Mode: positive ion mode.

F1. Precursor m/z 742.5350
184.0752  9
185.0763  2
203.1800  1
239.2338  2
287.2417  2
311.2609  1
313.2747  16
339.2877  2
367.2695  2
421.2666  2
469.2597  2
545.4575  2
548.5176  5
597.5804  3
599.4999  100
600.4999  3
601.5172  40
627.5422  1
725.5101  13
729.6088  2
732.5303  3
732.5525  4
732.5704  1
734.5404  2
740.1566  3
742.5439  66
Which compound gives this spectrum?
Best ion formula, uncertain: C41H77NO8P+. Estimated probability 0.89. Retention 359 s.
Peak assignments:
- 313.2747 = C19H37O3+
- 601.5172 = C39H69O4+
- 725.5101 = C41H74O8P+ (loss of NH3)
- 742.5439 = C41H77NO8P+ precursor

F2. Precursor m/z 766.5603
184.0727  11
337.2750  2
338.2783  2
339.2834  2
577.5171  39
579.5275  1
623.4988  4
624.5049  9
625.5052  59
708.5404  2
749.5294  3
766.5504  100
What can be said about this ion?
Lipid: PG 34:1 (C40H77O10P, [M+NH4]+). Retention 362 s.
Peak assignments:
- 577.5171 = C37H69O4+
- 625.5052 = C37H69O7+
- 749.5294 = C40H78O10P+ (loss of NH3)

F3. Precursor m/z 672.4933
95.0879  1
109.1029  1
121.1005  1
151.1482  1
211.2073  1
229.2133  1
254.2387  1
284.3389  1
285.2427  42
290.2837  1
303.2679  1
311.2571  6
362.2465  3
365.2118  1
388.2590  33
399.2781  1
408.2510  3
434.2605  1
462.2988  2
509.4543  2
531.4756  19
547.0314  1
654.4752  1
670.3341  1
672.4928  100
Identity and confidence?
The ion is C37H71NO7P+. Estimated probability 0.98. Retention 366 s.
Peak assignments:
- 285.2427 = C17H33O3+
- 311.2571 = C19H35O3+
- 408.2510 = C19H39NO6P+
- 509.4543 = C32H61O4+
- 531.4756 = C35H63O3+
- 672.4928 = C37H71NO7P+ precursor

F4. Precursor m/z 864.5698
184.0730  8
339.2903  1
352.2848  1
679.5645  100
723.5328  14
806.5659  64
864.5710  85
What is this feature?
phosphatidylserine; PS 42:6; C48H82NO10P; [M+H]+. Retention 371 s.
Peak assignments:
- 723.5328 = C42H76O7P+
- 806.5659 = C46H81NO8P+ (loss of C2H2O2)
- 864.5710 = C48H83NO10P+ precursor

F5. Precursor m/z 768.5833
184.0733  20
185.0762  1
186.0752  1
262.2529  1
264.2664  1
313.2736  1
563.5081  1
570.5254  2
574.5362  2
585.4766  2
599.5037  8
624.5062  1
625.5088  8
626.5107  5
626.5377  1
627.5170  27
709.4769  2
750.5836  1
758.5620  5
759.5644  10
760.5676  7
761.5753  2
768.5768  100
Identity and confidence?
[M+H]+ of PC O-36:4, C44H82NO7P (rule-based lipid annotation). Retention 377 s.
Peak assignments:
- 184.0733 = C5H15NO4P+
- 570.5254 = C38H68NO2+
- 599.5037 = C39H67O4+
- 626.5107 = C33H73NO7P+

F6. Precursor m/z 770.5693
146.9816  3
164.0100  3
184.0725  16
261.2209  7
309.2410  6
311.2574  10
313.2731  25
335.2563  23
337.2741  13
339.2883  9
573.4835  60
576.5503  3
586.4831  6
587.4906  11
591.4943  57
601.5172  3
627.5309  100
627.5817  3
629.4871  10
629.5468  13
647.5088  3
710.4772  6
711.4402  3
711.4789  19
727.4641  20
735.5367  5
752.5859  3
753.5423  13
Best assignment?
The ion is C43H81NO8P+. Estimated probability 0.91. Retention 383 s.
Peak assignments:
- 184.0725 = C5H15NO4P+
- 261.2209 = C18H29O+
- 309.2410 = C19H33O3+
- 311.2574 = C19H35O3+
- 313.2731 = C19H37O3+
- 335.2563 = C21H35O3+
- 337.2741 = C21H37O3+
- 339.2883 = C21H39O3+
- 586.4831 = C37H64NO4+
- 735.5367 = C43H76O7P+ (loss of H2O + NH3)
- 753.5423 = C43H78O8P+ (loss of NH3)

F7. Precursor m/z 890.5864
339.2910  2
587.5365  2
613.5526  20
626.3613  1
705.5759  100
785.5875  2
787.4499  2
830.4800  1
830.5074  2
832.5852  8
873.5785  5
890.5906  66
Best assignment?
Fragments are those of a phosphatidylserine. Mass fits PS 44:7, C50H84NO10P, as [M+H]+. Retention 384 s.
Peak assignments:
- 832.5852 = C48H83NO8P+ (loss of C2H2O2)
- 890.5906 = C50H85NO10P+ precursor

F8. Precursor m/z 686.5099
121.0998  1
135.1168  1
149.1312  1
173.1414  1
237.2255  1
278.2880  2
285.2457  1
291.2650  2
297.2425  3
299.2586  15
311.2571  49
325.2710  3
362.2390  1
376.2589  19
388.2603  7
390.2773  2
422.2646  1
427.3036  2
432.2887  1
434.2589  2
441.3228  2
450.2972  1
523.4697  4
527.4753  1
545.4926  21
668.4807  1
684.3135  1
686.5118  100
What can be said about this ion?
C38H73NO7P+; most likely C38H72NO7P as [M+H]+. No structure assigned. Estimated probability 0.95. Retention 384 s.
Peak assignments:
- 297.2425 = C18H33O3+
- 299.2586 = C18H35O3+
- 311.2571 = C19H35O3+
- 376.2589 = C23H36O4+•
- 388.2603 = C20H39NO4P+
- 523.4697 = C33H63O4+
- 545.4926 = C36H65O3+
- 686.5118 = C38H73NO7P+ precursor

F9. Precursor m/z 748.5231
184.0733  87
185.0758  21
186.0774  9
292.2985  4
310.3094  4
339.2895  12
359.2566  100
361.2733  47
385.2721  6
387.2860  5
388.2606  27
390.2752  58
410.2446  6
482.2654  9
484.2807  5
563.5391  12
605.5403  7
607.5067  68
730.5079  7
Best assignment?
The ion is C43H75NO7P+. Estimated probability 1.00. Retention 387 s.
Peak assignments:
- 184.0733 = C5H15NO4P+
- 310.3094 = C20H40NO+
- 339.2895 = C21H39O3+
- 359.2566 = C23H35O3+
- 361.2733 = C23H37O3+
- 388.2606 = C20H39NO4P+
- 390.2752 = C20H41NO4P+
- 410.2446 = C22H37NO4P+
- 482.2654 = C25H41NO6P+
- 484.2807 = C25H43NO6P+
- 563.5391 = C37H71O3+

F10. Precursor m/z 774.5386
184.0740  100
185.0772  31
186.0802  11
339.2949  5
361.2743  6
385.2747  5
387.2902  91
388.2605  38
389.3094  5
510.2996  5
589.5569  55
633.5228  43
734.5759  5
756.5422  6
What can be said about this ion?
The ion is C45H77NO7P+. Class: Glycerophospholipids. Estimated probability 0.99. Retention 390 s.
Peak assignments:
- 184.0740 = C5H15NO4P+
- 361.2743 = C23H37O3+
- 387.2902 = C25H39O3+
- 388.2605 = C20H39NO4P+
- 510.2996 = C27H45NO6P+
- 589.5569 = C39H73O3+

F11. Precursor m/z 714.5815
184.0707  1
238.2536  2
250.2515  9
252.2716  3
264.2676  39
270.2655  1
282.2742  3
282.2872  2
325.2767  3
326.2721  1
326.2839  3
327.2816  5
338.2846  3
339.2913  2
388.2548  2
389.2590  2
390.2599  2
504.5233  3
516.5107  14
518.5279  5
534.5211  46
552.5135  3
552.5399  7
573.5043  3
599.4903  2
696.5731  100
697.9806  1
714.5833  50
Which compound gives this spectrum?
Fragments are those of a hexosylceramide. Mass fits HexCer 18:1;O2/17:0, C41H79NO8, as [M+H]+. Retention 392 s.
Peak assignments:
- 264.2676 = C18H34N+
- 518.5279 = C35H68NO+
- 534.5211 = C39H66+•
- 552.5399 = C35H70NO3+
- 714.5833 = C41H80NO8+ precursor

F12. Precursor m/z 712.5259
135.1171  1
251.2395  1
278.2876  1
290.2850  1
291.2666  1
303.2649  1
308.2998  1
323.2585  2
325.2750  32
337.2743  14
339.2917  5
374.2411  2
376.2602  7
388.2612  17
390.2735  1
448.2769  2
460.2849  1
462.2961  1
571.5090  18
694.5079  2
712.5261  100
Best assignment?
C40H75NO7P+; most likely C40H74NO7P as [M+H]+. No structure assigned. Class: Glycerophospholipids. Estimated probability 0.98. Retention 394 s.
Peak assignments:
- 323.2585 = C20H35O3+
- 325.2750 = C20H37O3+
- 337.2743 = C21H37O3+
- 339.2917 = C21H39O3+
- 376.2602 = C19H39NO4P+
- 388.2612 = C20H39NO4P+
- 571.5090 = C38H67O3+
- 712.5261 = C40H75NO7P+ precursor

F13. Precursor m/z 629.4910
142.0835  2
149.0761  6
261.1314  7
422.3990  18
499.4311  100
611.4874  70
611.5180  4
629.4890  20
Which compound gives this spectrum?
C35H69N2O5S+; most likely C35H68N2O5S as [M+H]+. No structure assigned. Estimated probability 0.98. Retention 397 s.
Peak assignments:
- 261.1314 = C16H21OS+
- 422.3990 = C27H52NO2+
- 611.4874 = C35H67N2O4S+ (loss of H2O)
- 629.4890 = C35H69N2O5S+ precursor
Structure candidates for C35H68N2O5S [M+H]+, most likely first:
- CCCCCCCCCCCCCCCCCCCCCCCC(=O)SCCNC(=O)CCNC(=O)C(O)C(C)(C)CO (in silico): 11%
- none of these: 89%

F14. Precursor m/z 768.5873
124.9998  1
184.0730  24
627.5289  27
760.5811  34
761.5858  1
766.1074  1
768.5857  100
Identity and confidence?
[M+H]+ of PC O-36:4, C44H82NO7P (rule-based lipid annotation). Retention 401 s.
Peak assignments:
- 184.0730 = C5H15NO4P+
- 768.5857 = C44H83NO7P+ precursor

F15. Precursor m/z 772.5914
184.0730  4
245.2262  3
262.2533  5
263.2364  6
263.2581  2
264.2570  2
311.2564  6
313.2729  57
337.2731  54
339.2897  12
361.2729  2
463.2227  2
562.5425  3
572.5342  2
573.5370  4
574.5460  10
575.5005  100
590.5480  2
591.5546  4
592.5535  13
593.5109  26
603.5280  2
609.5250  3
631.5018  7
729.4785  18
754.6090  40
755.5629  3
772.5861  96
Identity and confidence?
Head-group and chain ions give monogalactosyldiacylglycerol: MGDG 16:0_18:2, C43H78O10, [M+NH4]+. Retention 408 s.
Peak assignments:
- 262.2533 = C18H32N+
- 263.2364 = C18H31O+
- 313.2729 = C19H37O3+
- 337.2731 = C21H37O3+
- 339.2897 = C21H39O3+
- 574.5460 = C34H72NO5+
- 575.5005 = C37H67O4+
- 593.5109 = C37H69O5+

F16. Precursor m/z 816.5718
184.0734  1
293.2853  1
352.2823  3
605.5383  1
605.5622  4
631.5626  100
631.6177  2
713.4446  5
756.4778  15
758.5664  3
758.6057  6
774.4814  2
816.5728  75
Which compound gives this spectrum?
[M+H]+ of PS 38:2, C44H82NO10P (rule-based lipid annotation). Retention 408 s.
Peak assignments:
- 605.5622 = C36H78O4P+
- 816.5728 = C44H83NO10P+ precursor

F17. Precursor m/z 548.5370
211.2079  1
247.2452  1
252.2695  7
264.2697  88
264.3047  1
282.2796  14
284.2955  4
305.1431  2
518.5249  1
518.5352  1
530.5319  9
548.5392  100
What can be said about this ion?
The ion is C36H70NO2+. Class: Sphingolipids. Estimated probability 1.00. Retention 409 s.
Peak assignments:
- 252.2695 = C17H34N+
- 264.2697 = C18H34N+
- 282.2796 = C18H36NO+
- 284.2955 = C18H38NO+
- 530.5319 = C36H68NO+ (loss of H2O)
- 548.5392 = C36H70NO2+ precursor

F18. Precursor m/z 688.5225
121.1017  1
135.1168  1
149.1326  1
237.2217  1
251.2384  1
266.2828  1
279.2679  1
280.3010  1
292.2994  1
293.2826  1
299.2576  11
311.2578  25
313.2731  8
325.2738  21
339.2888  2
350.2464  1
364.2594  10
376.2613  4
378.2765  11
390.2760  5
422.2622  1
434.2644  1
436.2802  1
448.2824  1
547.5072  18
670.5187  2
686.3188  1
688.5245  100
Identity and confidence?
C38H75NO7P+; most likely C38H74NO7P as [M+H]+. No structure assigned. Class: Glycerophospholipids. Estimated probability 1.00. Retention 415 s.
Peak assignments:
- 279.2679 = C19H35O+
- 280.3010 = C19H38N+
- 293.2826 = C20H37O+
- 299.2576 = C18H35O3+
- 311.2578 = C19H35O3+
- 313.2731 = C19H37O3+
- 325.2738 = C20H37O3+
- 339.2888 = C21H39O3+
- 364.2594 = C18H39NO4P+
- 376.2613 = C19H39NO4P+
- 378.2765 = C19H41NO4P+
- 390.2760 = C20H41NO4P+
- 434.2644 = C21H41NO6P+
- 448.2824 = C22H43NO6P+
- 547.5072 = C36H67O3+
- 670.5187 = C38H73NO6P+ (loss of H2O)
- 688.5245 = C38H75NO7P+ precursor

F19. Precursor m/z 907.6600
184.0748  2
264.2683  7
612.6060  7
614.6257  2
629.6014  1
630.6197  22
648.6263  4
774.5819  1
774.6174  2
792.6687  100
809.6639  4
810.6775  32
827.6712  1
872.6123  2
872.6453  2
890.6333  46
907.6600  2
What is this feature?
C48H95N2O11S+; most likely C48H91NO11S as [M+NH4]+. No structure assigned. Estimated probability 0.98. Retention 417 s.
Peak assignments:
- 264.2683 = C18H34N+
- 630.6197 = C42H80NO2+
- 810.6775 = C47H90N2O8+•
- 907.6600 = C48H95N2O11S+ precursor

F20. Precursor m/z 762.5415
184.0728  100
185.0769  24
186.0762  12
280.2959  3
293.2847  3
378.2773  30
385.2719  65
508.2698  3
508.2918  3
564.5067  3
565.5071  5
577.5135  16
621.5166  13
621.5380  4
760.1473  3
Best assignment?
The ion is C44H77NO7P+. Estimated probability 1.00. Retention 418 s.
Peak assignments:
- 184.0728 = C5H15NO4P+

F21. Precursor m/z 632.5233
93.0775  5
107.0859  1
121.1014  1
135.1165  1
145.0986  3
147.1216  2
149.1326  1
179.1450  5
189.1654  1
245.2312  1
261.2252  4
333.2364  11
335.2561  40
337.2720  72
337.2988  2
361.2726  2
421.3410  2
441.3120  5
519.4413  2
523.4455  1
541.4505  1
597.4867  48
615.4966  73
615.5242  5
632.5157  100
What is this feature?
Head-group and chain ions give diacylglycerol: DG 18:2_18:3, C39H66O5, [M+NH4]+. Retention 420 s.
Peak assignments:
- 179.1450 = C12H19O+
- 337.2720 = C21H37O3+
- 597.4867 = C39H65O4+ (loss of H2O + NH3)
- 615.4966 = C39H67O5+ (loss of NH3)

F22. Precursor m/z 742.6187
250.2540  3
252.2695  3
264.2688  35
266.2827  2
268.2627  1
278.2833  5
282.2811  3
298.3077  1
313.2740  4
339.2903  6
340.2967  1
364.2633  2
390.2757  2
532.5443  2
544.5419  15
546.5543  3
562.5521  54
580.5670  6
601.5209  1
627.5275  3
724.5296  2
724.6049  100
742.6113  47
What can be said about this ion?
Fragments are those of a hexosylceramide. Mass fits HexCer 18:1;O2/19:0, C43H83NO8, as [M+H]+. Retention 427 s.
Peak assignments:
- 264.2688 = C18H34N+
- 278.2833 = C19H36N+
- 339.2903 = C21H39O3+
- 562.5521 = C41H70+•
- 580.5670 = C37H74NO3+
- 724.6049 = C43H82NO7+ (loss of H2O)

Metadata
Organism or sample type: Mus musculus
Health: diabetic
Material: Sciatic Nerve
Method: positive ion mode
Genotype: db/db diabetic
Dataset: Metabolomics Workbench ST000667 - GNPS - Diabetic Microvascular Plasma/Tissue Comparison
